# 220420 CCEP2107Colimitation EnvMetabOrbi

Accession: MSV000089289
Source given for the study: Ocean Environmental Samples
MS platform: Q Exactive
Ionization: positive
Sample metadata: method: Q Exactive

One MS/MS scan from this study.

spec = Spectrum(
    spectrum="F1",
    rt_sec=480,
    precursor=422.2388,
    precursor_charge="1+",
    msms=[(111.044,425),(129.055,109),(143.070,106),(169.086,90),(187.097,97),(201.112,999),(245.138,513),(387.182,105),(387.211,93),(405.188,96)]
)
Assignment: Ion C19H36NO9+, likely [M+NH4]+ of C19H32O9; structure open.
Assigned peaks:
- 111.044: C6H7O2+
- 129.055: C6H9O3+
- 143.070: C7H11O3+
- 169.086: C9H13O3+
- 187.097: C9H15O4+
- 201.112: C10H17O4+
- 245.138: C12H21O5+
